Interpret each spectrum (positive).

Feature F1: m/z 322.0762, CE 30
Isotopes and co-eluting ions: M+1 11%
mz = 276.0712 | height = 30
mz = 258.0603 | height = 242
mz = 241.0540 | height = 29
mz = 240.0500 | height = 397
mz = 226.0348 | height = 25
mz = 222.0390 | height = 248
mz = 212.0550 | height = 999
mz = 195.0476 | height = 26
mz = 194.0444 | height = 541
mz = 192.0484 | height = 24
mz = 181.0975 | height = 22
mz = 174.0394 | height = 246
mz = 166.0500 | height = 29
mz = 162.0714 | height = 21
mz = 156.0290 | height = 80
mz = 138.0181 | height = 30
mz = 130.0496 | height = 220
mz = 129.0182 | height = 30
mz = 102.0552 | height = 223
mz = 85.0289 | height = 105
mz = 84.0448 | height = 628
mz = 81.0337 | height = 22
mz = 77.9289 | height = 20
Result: Likely formula C11H15NO10 ([M+H]+, ion C11H16NO10+). Class: Carboxylic acids and derivatives. Retention 3.6 min.
Structure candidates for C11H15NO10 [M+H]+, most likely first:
- 30% O=C(O)CCC(NC(=O)CC(O)(CC(=O)O)C(=O)O)C(=O)O
- 23% O=C(O)CCC(NC(=O)C(O)(CC(=O)O)CC(=O)O)C(=O)O
- 5% NC(CCC(=O)O)C(=O)OC(CC(=O)O)(CC(=O)O)C(=O)O
- 42% something else
Fragment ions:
- m/z 84.0448 C4H6NO+
- m/z 85.0289 C4H5O2+
- m/z 102.0552 C4H8NO2+
- m/z 130.0496 C5H8NO3+
- m/z 156.0290 C6H6NO4+
- m/z 174.0394 C6H8NO5+
- m/z 194.0444 C9H8NO4+
- m/z 212.0550 C9H10NO5+
- m/z 222.0390 C10H8NO5+
- m/z 240.0500 C10H10NO6+ (CH6O4 lost)
- m/z 258.0603 C10H12NO7+ (CH2O2 + H2O lost)

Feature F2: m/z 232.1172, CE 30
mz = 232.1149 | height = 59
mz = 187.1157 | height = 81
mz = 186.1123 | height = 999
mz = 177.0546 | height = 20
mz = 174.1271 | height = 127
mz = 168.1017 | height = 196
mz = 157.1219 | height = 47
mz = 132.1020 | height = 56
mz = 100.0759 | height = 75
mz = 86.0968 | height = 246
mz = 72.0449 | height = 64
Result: Likely formula C10H17NO5 ([M+H]+, ion C10H18NO5+). Class: Carboxylic acids and derivatives. Retention 3.7 min.
Fragment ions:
- m/z 72.0449 C3H6NO+
- m/z 86.0968 C5H12N+
- m/z 100.0759 C5H10NO+
- m/z 132.1020 C6H14NO2+
- m/z 157.1219 C9H17O2+ (CHNO3 lost)
- m/z 168.1017 C9H14NO2+ (CH2O2 + H2O lost)
- m/z 186.1123 C9H16NO3+ (CH2O2 lost)

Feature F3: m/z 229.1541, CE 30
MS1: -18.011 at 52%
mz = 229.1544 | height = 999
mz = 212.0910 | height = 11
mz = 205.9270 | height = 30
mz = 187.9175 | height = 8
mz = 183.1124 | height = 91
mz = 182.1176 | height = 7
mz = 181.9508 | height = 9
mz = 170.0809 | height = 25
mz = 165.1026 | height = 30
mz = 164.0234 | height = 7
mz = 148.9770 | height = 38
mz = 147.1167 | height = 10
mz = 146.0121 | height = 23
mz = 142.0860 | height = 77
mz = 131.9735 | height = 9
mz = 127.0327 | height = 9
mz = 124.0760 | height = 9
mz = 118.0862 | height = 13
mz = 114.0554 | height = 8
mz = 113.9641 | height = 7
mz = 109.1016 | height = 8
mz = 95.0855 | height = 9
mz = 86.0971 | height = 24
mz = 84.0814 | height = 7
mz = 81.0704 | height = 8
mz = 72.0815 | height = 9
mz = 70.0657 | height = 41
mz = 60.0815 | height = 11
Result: Composition C11H21N2O3+; not identified further. Another ion of the same compound would help confirm this. Retention 3.7 min.
Fragment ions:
- m/z 60.0815 C3H10N+
- m/z 70.0657 C4H8N+
- m/z 72.0815 C4H10N+
- m/z 81.0704 C6H9+
- m/z 84.0814 C5H10N+
- m/z 86.0971 C5H12N+
- m/z 95.0855 C7H11+
- m/z 109.1016 C8H13+
- m/z 114.0554 C5H8NO2+
- m/z 118.0862 C5H12NO2+
- m/z 124.0760 C7H10NO+
- m/z 142.0860 C7H12NO2+ (C4H9NO lost)
- m/z 165.1026 C9H13N2O+ (C2H8O2 lost)
- m/z 170.0809 C8H12NO3+ (C3H9N lost)
- m/z 182.1176 C10H16NO2+ (CH5NO lost)
- m/z 183.1124 C9H15N2O2+ (C2H6O lost)
- m/z 229.1544 precursor

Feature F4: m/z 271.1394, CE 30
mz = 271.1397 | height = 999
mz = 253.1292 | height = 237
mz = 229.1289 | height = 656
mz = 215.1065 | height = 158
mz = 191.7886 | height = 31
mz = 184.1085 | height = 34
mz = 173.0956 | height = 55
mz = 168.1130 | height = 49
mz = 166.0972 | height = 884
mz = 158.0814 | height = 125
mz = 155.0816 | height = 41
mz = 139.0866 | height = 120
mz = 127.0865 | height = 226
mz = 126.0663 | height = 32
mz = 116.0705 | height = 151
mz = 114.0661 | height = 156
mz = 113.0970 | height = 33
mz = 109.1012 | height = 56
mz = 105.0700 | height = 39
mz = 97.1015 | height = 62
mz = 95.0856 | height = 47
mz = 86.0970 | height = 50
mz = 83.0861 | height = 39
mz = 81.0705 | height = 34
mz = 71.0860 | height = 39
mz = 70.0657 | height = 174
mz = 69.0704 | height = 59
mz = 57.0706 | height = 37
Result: Likely formula C11H18N4O4 ([M+H]+, ion C11H19N4O4+). Class: Carboxylic acids and derivatives. Retention 3.8 min.
Structure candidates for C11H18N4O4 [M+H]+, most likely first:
- 20% CC(=O)NC(CCCN=C1NC(=O)C(C)N1)C(=O)O (in silico)
- 80% something else
Fragment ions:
- m/z 57.0706 C4H9+
- m/z 69.0704 C5H9+
- m/z 70.0657 C4H8N+
- m/z 71.0860 C5H11+
- m/z 83.0861 C6H11+
- m/z 86.0970 C5H12N+
- m/z 95.0856 C7H11+
- m/z 97.1015 C7H13+
- m/z 105.0700 C8H9+
- m/z 109.1012 C8H13+
- m/z 114.0661 C4H8N3O+
- m/z 116.0705 C5H10NO2+
- m/z 127.0865 C6H11N2O+
- m/z 139.0866 C7H11N2O+
- m/z 155.0816 C7H11N2O2+
- m/z 158.0814 C7H12NO3+
- m/z 166.0972 C8H12N3O+
- m/z 168.1130 C8H14N3O+
- m/z 229.1289 C9H17N4O3+ (C2H2O lost)
- m/z 253.1292 C11H17N4O3+ (H2O lost)
- m/z 271.1397 precursor

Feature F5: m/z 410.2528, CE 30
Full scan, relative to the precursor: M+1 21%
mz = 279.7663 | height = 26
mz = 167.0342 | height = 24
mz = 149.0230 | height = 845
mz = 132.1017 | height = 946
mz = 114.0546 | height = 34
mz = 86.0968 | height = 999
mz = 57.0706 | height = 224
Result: Tentative composition C22H36NO6+. Retention 4.1 min.
Fragment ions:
- m/z 57.0706 C4H9+
- m/z 86.0968 C5H12N+
- m/z 132.1017 C6H14NO2+
- m/z 149.0230 C8H5O3+

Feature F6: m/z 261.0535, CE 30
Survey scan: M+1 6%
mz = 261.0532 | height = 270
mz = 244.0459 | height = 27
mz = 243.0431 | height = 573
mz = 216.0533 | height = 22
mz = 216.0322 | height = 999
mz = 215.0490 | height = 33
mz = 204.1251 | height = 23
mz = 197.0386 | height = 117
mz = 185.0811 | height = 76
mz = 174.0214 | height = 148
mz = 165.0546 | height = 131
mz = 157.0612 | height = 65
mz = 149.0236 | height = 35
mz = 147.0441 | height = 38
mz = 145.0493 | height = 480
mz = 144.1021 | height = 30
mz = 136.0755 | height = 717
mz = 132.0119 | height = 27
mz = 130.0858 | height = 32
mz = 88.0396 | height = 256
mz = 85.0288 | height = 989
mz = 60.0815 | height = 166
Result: Composition C9H13N2O5S+; not identified further. Retention 4.2 min.
Fragment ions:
- m/z 60.0815 C3H10N+
- m/z 85.0288 C4H5O2+
- m/z 88.0396 C3H6NO2+
- m/z 136.0755 C8H10NO+
- m/z 145.0493 C6H9O4+
- m/z 157.0612 C6H9N2O3+
- m/z 165.0546 C9H9O3+ (H4N2O2S lost)
- m/z 174.0214 C6H8NO3S+ (C3H5NO2 lost)
- m/z 185.0811 C9H13O4+ (N2OS lost)
- m/z 197.0386 C8H9N2O2S+ (CH2O2 + H2O lost)
- m/z 216.0322 C8H10NO4S+ (CH3NO lost)
- m/z 243.0431 C9H11N2O4S+ (H2O lost)
- m/z 261.0532 precursor

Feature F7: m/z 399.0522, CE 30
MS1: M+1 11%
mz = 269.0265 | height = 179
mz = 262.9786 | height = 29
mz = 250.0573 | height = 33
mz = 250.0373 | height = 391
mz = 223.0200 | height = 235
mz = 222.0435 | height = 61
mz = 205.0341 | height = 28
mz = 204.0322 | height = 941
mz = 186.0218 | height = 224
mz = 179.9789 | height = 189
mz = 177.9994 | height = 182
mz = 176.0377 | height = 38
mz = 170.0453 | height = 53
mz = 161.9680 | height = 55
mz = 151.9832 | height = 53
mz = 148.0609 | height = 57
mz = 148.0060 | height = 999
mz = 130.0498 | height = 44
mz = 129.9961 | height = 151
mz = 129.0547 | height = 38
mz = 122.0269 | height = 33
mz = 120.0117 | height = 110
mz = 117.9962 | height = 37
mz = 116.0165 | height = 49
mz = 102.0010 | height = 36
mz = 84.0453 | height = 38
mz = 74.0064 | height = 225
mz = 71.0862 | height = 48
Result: Likely formula C12H18N2O9S2 ([M+H]+, ion C12H19N2O9S2+). Class: Carboxylic acids and derivatives. Retention 4.3 min.
Structure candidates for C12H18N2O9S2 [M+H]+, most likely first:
- 13% O=CNC(CSSCC(NC(CCC(=O)O)C(=O)O)C(=O)O)C(=O)O (in silico)
- 87% something else
Fragment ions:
- m/z 71.0862 C5H11+
- m/z 74.0064 C2H4NS+
- m/z 116.0165 C4H6NOS+
- m/z 120.0117 C3H6NO2S+
- m/z 129.9961 C4H4NO2S+
- m/z 130.0498 C5H8NO3+
- m/z 148.0060 C4H6NO3S+
- m/z 148.0609 C5H10NO4+
- m/z 170.0453 C7H8NO4+
- m/z 177.9994 C5H8NO2S2+
- m/z 179.9789 C4H6NO3S2+
- m/z 186.0218 C7H8NO3S+
- m/z 204.0322 C7H10NO4S+
- m/z 222.0435 C7H12NO5S+
- m/z 250.0373 C8H12NO6S+
- m/z 269.0265 C7H13N2O5S2+

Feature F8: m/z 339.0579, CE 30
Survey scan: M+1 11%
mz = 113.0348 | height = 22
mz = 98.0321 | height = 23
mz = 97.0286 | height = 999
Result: Likely formula C10H15N2O9P ([M+H]+, ion C10H16N2O9P+). Class: Pyrimidine nucleotides. Retention 4.5 min.
Structure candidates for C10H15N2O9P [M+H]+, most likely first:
- 49% COP(=O)(O)OCC1OC(n2ccc(=O)[nH]c2=O)C(O)C1O
- 51% something else
Fragment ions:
- m/z 97.0286 C5H5O2+

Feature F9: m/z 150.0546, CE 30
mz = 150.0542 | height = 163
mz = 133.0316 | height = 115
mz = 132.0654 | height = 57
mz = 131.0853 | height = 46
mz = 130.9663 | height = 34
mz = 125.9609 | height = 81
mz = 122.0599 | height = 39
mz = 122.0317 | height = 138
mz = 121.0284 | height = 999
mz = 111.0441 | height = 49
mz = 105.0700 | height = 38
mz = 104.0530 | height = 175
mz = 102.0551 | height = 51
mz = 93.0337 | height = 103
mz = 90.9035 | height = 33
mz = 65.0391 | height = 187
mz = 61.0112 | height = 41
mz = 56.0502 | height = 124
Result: Composition C8H8NO2+; not identified further. Retention 4.6 min.
Fragment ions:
- m/z 65.0391 C5H5+ (C3H3NO2 lost)
- m/z 93.0337 C6H5O+ (C2H3NO lost)
- m/z 111.0441 C6H7O2+ (C2HN lost)
- m/z 121.0284 C7H5O2+ (CH3N lost)
- m/z 150.0542 precursor

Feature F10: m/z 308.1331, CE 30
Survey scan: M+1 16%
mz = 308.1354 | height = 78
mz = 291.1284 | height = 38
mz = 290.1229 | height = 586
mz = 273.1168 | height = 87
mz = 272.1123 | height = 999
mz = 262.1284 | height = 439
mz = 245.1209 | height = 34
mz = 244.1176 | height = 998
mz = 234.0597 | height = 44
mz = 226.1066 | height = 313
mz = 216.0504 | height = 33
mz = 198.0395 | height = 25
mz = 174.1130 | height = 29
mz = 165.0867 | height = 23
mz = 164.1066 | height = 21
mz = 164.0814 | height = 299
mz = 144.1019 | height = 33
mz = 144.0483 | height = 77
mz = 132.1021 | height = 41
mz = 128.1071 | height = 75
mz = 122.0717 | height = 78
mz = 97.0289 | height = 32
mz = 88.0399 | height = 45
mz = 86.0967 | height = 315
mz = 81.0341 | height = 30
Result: Likely formula C12H21NO8 ([M+H]+, ion C12H22NO8+). Class: Carboxylic acids and derivatives. Retention 4.7 min.
Structure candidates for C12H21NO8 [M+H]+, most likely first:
- 14% CC(C)CC(NC(=O)C1OC(O)C(O)C(O)C1O)C(=O)O (in silico)
- 3% CCC(C)C(NC(=O)C1OC(O)C(O)C(O)C1O)C(=O)O (in silico)
- 83% something else
Fragment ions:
- m/z 86.0967 C5H12N+
- m/z 88.0399 C3H6NO2+
- m/z 128.1071 C7H14NO+
- m/z 132.1021 C6H14NO2+
- m/z 244.1176 C11H18NO5+ (CH2O2 + H2O lost)
- m/z 262.1284 C11H20NO6+ (CH2O2 lost)
- m/z 272.1123 C12H18NO6+ (2 H2O lost)
- m/z 290.1229 C12H20NO7+ (H2O lost)
- m/z 308.1354 precursor

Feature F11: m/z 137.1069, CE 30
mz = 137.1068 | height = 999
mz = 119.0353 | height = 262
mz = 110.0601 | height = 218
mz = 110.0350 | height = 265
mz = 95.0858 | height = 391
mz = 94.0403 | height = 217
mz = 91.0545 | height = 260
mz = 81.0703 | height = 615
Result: Composition C8H13N2+; not identified further. Retention 5.0 min.
Structure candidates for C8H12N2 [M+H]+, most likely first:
- 9% Phenelzine, NNCCc1ccccc1
- 4% N,n-dimethyl-1,4-phenylenediamine, CN(C)c1ccc(N)cc1
- 87% something else
Fragment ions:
- m/z 81.0703 C6H9+ (C2H4N2 lost)
- m/z 91.0545 C7H7+ (CH6N2 lost)
- m/z 95.0858 C7H11+ (CH2N2 lost)
- m/z 137.1068 precursor

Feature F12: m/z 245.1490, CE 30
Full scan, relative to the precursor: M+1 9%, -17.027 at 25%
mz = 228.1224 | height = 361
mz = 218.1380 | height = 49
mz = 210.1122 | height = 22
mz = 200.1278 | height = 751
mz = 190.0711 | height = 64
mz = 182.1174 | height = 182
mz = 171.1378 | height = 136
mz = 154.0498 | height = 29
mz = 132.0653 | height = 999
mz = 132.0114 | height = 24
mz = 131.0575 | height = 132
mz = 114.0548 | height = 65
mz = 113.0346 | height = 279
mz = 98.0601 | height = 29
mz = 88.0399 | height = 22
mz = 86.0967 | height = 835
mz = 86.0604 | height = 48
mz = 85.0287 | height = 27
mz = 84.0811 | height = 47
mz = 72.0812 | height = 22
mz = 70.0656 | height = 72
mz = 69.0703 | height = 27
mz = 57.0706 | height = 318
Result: Likely formula C11H20N2O4 ([M+H]+, ion C11H21N2O4+). Class: Carboxylic acids and derivatives. Retention 5.0 min.
Structure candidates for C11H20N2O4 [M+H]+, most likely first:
- 14% CC(C)CC(N)C(=O)N1CC(O)CC1C(=O)O
- 10% isoleucyl-hydroxyproline, CCC(C)C(N)C(=O)N1CC(O)CC1C(=O)O
- 76% something else
Fragment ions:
- m/z 57.0706 C4H9+
- m/z 70.0656 C4H8N+
- m/z 84.0811 C5H10N+
- m/z 86.0604 C4H8NO+
- m/z 86.0967 C5H12N+
- m/z 113.0346 C4H5N2O2+
- m/z 114.0548 C5H8NO2+
- m/z 132.0653 C5H10NO3+
- m/z 171.1378 C10H19O2+ (CH2N2O2 lost)
- m/z 182.1174 C10H16NO2+ (CH5NO2 lost)
- m/z 200.1278 C10H18NO3+ (CH3NO lost)
- m/z 218.1380 C10H20NO4+ (HCN lost)
- m/z 228.1224 C11H18NO4+ (NH3 lost)

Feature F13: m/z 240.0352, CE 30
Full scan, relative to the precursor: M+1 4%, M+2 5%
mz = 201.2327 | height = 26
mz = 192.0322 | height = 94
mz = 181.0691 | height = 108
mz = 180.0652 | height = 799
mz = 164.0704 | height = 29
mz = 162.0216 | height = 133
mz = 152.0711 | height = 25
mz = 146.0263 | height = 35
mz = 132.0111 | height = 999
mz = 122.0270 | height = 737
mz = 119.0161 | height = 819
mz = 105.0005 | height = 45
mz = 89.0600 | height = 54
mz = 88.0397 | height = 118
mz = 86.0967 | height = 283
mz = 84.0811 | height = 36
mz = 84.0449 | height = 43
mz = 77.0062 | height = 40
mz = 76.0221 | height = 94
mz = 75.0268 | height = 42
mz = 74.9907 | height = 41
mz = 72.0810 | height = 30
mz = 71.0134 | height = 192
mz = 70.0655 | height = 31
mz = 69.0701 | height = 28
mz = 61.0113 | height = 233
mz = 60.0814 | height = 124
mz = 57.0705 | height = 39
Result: Likely formula C7H13NO4S2 ([M+H]+, ion C7H14NO4S2+). Class: Carboxylic acids and derivatives. Retention 5.2 min.
Structure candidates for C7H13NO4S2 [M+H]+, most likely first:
- 21% CSC(CC(=O)O)SCC(N)C(=O)O (in silico)
- 79% something else
Fragment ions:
- m/z 60.0814 C3H10N+
- m/z 61.0113 C2H5S+
- m/z 71.0134 C3H3O2+
- m/z 74.9907 C2H3OS+
- m/z 75.0268 C3H7S+
- m/z 76.0221 C2H6NS+
- m/z 77.0062 C2H5OS+
- m/z 84.0449 C4H6NO+
- m/z 86.0967 C5H12N+
- m/z 88.0397 C3H6NO2+
- m/z 89.0600 C4H9O2+
- m/z 105.0005 C3H5O2S+
- m/z 119.0161 C4H7O2S+
- m/z 122.0270 C3H8NO2S+
- m/z 132.0111 C4H6NO2S+
- m/z 162.0216 C5H8NO3S+ (C2H6OS lost)
- m/z 192.0322 C6H10NO4S+ (CH4S lost)

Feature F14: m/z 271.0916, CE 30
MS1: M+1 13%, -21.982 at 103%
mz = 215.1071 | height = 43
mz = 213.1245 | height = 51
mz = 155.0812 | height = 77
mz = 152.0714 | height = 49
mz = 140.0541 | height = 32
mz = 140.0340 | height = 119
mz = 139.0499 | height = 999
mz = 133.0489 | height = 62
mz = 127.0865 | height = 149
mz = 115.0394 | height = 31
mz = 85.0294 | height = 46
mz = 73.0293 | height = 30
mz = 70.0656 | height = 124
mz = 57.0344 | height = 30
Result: Composition C11H15N2O6+; not identified further. Retention 5.3 min.
Structure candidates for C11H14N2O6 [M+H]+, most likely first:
- 15% 1 Beta-ribofuranosylpyridin-4-one 3-carboxamide, NC(=O)c1cn(C2OC(CO)C(O)C2O)ccc1=O
- 7% NC(=O)c1cccn(C2OC(CO)C(O)C2O)c1=O
- 78% something else
Fragment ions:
- m/z 70.0656 C4H8N+
- m/z 85.0294 C4H5O2+
- m/z 127.0865 C6H11N2O+
- m/z 133.0489 C5H9O4+
- m/z 139.0499 C6H7N2O2+
- m/z 140.0340 C6H6NO3+
- m/z 152.0714 C8H10NO2+
- m/z 155.0812 C7H11N2O2+

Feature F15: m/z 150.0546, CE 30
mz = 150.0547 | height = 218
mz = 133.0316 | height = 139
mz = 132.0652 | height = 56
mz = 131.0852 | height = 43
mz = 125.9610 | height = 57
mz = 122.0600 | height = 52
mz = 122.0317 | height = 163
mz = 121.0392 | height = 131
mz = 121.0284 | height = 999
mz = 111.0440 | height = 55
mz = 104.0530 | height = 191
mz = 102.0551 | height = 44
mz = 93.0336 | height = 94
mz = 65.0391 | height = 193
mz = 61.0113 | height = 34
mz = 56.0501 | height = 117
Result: Composition C8H8NO2+; not identified further. Retention 5.3 min.
Fragment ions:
- m/z 65.0391 C5H5+ (C3H3NO2 lost)
- m/z 93.0336 C6H5O+ (C2H3NO lost)
- m/z 111.0440 C6H7O2+ (C2HN lost)
- m/z 121.0284 C7H5O2+ (CH3N lost)
- m/z 122.0600 C7H8NO+ (CO lost)
- m/z 150.0547 precursor

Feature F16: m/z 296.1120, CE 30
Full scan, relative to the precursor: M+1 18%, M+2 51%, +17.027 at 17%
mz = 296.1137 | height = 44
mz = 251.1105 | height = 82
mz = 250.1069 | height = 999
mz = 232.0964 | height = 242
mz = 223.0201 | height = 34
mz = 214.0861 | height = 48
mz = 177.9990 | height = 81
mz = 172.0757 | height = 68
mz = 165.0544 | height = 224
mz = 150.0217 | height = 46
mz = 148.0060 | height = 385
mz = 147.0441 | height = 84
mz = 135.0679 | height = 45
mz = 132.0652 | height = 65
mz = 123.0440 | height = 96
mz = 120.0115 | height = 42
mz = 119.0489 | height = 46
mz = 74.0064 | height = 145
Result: Likely formula C14H17NO6 ([M+H]+, ion C14H18NO6+). Class: Carboxylic acids and derivatives. Retention 5.4 min.
Fragment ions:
- m/z 119.0489 C8H7O+
- m/z 123.0440 C7H7O2+
- m/z 132.0652 C5H10NO3+
- m/z 147.0441 C9H7O2+
- m/z 165.0544 C9H9O3+
- m/z 172.0757 C11H10NO+
- m/z 214.0861 C13H12NO2+ (CH6O4 lost)
- m/z 232.0964 C13H14NO3+ (CH2O2 + H2O lost)
- m/z 250.1069 C13H16NO4+ (CH2O2 lost)
- m/z 296.1137 precursor

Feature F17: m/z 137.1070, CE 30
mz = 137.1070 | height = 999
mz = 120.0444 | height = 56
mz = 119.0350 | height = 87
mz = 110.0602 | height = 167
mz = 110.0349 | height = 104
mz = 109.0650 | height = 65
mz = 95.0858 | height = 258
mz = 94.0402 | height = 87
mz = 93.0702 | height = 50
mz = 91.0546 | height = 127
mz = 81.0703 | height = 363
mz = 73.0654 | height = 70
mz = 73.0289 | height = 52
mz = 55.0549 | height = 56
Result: Composition C8H13N2+; not identified further. Retention 5.4 min.
Structure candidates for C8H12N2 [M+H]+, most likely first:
- 10% Phenelzine, NNCCc1ccccc1
- 4% N,n-dimethyl-1,4-phenylenediamine, CN(C)c1ccc(N)cc1
- 86% something else
Fragment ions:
- m/z 55.0549 C4H7+ (C4H6N2 lost)
- m/z 81.0703 C6H9+ (C2H4N2 lost)
- m/z 91.0546 C7H7+ (CH6N2 lost)
- m/z 93.0702 C7H9+ (CH4N2 lost)
- m/z 95.0858 C7H11+ (CH2N2 lost)
- m/z 137.1070 precursor

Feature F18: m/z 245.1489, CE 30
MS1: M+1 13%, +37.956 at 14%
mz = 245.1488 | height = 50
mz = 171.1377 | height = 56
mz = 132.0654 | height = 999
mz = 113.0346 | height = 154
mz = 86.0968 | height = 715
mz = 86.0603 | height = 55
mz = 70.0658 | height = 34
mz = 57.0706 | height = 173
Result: Composition C11H21N2O4+; not identified further. Class: Carboxylic acids and derivatives. Retention 5.4 min.
Fragment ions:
- m/z 57.0706 C4H9+
- m/z 86.0603 C4H8NO+
- m/z 86.0968 C5H12N+
- m/z 113.0346 C4H5N2O2+
- m/z 132.0654 C5H10NO3+
- m/z 171.1377 C10H19O2+ (CH2N2O2 lost)
- m/z 245.1488 precursor

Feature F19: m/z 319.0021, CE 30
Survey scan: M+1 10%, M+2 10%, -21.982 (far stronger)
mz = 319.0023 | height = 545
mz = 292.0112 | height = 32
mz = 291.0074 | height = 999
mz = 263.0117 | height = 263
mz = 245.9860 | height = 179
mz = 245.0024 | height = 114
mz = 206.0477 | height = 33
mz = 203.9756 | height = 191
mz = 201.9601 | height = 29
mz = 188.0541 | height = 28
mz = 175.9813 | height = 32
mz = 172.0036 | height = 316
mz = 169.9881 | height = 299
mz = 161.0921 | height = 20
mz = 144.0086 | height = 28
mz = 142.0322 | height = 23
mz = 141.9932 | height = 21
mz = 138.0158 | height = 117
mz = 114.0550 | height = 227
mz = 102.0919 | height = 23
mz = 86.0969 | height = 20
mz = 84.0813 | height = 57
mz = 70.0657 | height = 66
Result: Likely formula C8H12N2O6S2 ([M+Na]+, ion C8H12N2NaO6S2+). Class: Carboxylic acids and derivatives. Another ion of the same compound would help confirm this. Retention 5.5 min.
Fragment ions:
- m/z 70.0657 C4H8N+
- m/z 84.0813 C5H10N+
- m/z 114.0550 C5H8NO2+
- m/z 138.0158 C4H5NNaO3+
- m/z 169.9881 C4H5NNaO3S+
- m/z 172.0036 C4H7NNaO3S+
- m/z 203.9756 C4H7NNaO3S2+
- m/z 245.0024 C6H10N2NaO3S2+ (C2H2O3 lost)
- m/z 245.9860 C6H9NNaO4S2+ (C2H3NO2 lost)
- m/z 291.0074 C7H12N2NaO5S2+ (CO lost)
- m/z 319.0023 precursor

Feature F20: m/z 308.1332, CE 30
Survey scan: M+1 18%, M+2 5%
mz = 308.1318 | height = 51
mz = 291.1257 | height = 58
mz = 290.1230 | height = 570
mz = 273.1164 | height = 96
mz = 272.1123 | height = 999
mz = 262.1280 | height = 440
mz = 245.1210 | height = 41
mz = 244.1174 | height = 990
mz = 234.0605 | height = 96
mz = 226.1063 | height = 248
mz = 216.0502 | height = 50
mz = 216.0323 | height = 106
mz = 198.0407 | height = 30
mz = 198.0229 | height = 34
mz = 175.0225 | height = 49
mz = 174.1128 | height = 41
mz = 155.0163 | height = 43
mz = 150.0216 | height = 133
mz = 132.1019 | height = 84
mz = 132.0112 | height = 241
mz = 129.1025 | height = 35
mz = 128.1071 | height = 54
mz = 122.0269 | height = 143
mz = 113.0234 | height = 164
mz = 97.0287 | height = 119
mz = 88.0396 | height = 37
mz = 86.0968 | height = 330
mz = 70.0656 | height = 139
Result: Likely formula C12H21NO8 ([M+H]+, ion C12H22NO8+). Class: Carboxylic acids and derivatives. Retention 5.5 min.
Structure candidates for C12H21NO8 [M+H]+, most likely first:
- 10% CC(C)CC(NC(=O)C1OC(O)C(O)C(O)C1O)C(=O)O (in silico)
- 90% something else
Fragment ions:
- m/z 70.0656 C4H8N+
- m/z 86.0968 C5H12N+
- m/z 97.0287 C5H5O2+
- m/z 113.0234 C5H5O3+
- m/z 128.1071 C7H14NO+
- m/z 132.1019 C6H14NO2+
- m/z 174.1128 C8H16NO3+
- m/z 234.0605 C8H12NO7+ (C4H10O lost)
- m/z 244.1174 C11H18NO5+ (CH2O2 + H2O lost)
- m/z 262.1280 C11H20NO6+ (CH2O2 lost)
- m/z 272.1123 C12H18NO6+ (2 H2O lost)
- m/z 290.1230 C12H20NO7+ (H2O lost)
- m/z 308.1318 precursor

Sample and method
Sample origin: Mus musculus
Acquired on: Thermo Q Exactive Orbitrap
Time: day 21 after surgery
Treatment: unilateral ischemia-reperfusion (UIR)
Strain: C57BL/6
Method: positive mode
Material: kidney
Run details: chromatography: Reversed phase; ACQUITY UPLC® HSS T3 column
Title: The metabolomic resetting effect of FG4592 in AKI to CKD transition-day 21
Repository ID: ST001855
